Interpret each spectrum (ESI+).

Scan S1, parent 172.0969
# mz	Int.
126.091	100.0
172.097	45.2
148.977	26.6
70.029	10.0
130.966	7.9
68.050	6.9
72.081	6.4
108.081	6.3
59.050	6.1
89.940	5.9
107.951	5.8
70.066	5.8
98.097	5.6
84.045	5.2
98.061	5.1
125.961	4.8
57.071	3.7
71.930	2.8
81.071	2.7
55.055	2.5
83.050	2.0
Ion formula C8H14NO3+; adduct and structure open. Eluted at 5.2 min.
Annotated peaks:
- 172.097: C8H14NO3+ (precursor)
- 126.091: C7H12NO+ loss of CH2O2
- 108.081: C7H10N+ loss of CH2O2 + H2O
- 98.097: C6H12N+ loss of C2H2O3
- 98.061: C5H8NO+ loss of C3H6O2
- 84.045: C4H6NO+ loss of C4H8O2
- 72.081: C4H10N+ loss of C4H4O3
- 70.066: C4H8N+ loss of C4H6O3
- 70.029: C3H4NO+ loss of C5H10O2
- 68.050: C4H6N+ loss of C4H8O3
- 59.050: C3H7O+ loss of C5H7NO2

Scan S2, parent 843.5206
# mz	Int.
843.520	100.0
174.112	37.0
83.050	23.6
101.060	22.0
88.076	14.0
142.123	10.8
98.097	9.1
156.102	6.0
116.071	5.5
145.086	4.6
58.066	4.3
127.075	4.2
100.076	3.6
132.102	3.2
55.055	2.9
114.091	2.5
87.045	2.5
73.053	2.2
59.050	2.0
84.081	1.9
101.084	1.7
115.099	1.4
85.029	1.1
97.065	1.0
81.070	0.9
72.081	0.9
Putatively Spiramycin (C43H74N2O14, [M+H]+): C1(CC=O)CC(C)C(OC2CCC(N(C)C)C(C)O2)C=CC=CCC(C)OC(=O)CC(O)C(OC)C1OC1OC(C)C(OC2CC(C)(O)C(O)C(C)O2)C(N(C)C)C1O. (Organic oxygen compounds > Organooxygen compounds). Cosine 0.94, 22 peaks. Eluted at 5.2 min.
Annotated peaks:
- 843.520: C43H75N2O14+ (precursor)
- 174.112: C8H16NO3+
- 156.102: C8H14NO2+
- 145.086: C7H13O3+ from *C1CC(C)(O)C(O)C(C)O1
- 142.123: C8H16NO+ from *C1CCC(N(C)C)C(C)O1
- 132.102: C6H14NO2+
- 127.075: C7H11O2+
- 116.071: C5H10NO2+
- 114.091: C6H12NO+
- 101.060: C5H9O2+
- 100.076: C5H10NO+
- 98.097: C6H12N+
- 97.065: C6H9O+
- 88.076: C4H10NO+
- 87.045: C4H7O2+
- 85.029: C4H5O2+
- 84.081: C5H10N+
- 83.050: C5H7O+
- 81.070: C6H9+
- 59.050: C3H7O+

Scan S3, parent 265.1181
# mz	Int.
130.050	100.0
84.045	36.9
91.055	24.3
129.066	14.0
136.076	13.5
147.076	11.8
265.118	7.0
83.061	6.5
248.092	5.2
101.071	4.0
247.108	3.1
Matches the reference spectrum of Phenylacetylglutamine. Formula C13H16N2O4, ion [M+H]+, structure NC(=O)CCC(NC(=O)Cc1ccccc1)C(=O)O. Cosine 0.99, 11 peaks. Eluted at 5.2 min.
Annotated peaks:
- 265.118: C13H17N2O4+ (precursor)
- 247.108: C13H15N2O3+ loss of H2O
- 147.076: C5H11N2O3+ from *NC(CCC(N)=O)C(=O)O
- 136.076: C8H10NO+ from *NC(=O)Cc1ccccc1
- 130.050: C5H8NO3+ from *C(CCC(N)=O)C(=O)O
- 129.066: C5H9N2O2+ loss of C8H8O2
- 101.071: C4H9N2O+ loss of C9H8O3
- 91.055: C7H7+ benzyl/tropylium
- 84.045: C4H6NO+ loss of C9H11NO3
- 83.061: C4H7N2+ loss of C9H10O4

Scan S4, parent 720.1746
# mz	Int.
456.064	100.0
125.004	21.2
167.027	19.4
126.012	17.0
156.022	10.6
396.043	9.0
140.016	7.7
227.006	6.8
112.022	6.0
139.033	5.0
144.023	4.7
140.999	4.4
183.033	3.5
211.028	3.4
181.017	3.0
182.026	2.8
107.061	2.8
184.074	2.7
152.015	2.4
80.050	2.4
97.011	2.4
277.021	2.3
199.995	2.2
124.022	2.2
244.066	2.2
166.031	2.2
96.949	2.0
Unknown. Eluted at 5.2 min.

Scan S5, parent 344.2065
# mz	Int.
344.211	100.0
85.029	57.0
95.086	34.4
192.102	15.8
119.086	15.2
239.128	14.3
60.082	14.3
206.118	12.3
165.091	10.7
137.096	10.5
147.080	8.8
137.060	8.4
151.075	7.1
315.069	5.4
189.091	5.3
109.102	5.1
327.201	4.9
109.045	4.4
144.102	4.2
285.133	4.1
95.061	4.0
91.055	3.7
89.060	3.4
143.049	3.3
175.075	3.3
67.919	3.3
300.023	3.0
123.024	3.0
Level 3: CAR 10:2;O2 | C17H29NO6 | [M+H]+. Only the carbons, unsaturation and extra oxygens of the chain are known. Eluted at 5.2 min.
Annotated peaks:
- 344.211: C17H30NO6+ (precursor)
- 239.128: C13H19O4+ loss of C4H11NO2
- 189.091: C12H13O2+ loss of C5H17NO4
- 175.075: C11H11O2+ loss of C6H19NO4
- 165.091: C10H13O2+ loss of C7H17NO4
- 151.075: C9H11O2+ loss of C8H19NO4
- 147.080: C10H11O+ loss of C7H19NO5
- 144.102: C7H14NO2+
- 143.049: C10H7O+
- 137.096: C9H13O+
- 137.060: C8H9O2+
- 119.086: C9H11+
- 109.102: C8H13+
- 95.086: C7H11+
- 91.055: C7H7+
- 89.060: C4H9O2+
- 85.029: C4H5O2+
- 60.082: C3H10N+

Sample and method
Source: Homo sapiens
Study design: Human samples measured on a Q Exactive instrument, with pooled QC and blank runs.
Method: Q Exactive
Study: data grenoble-08-06-2020-blabla
Accession: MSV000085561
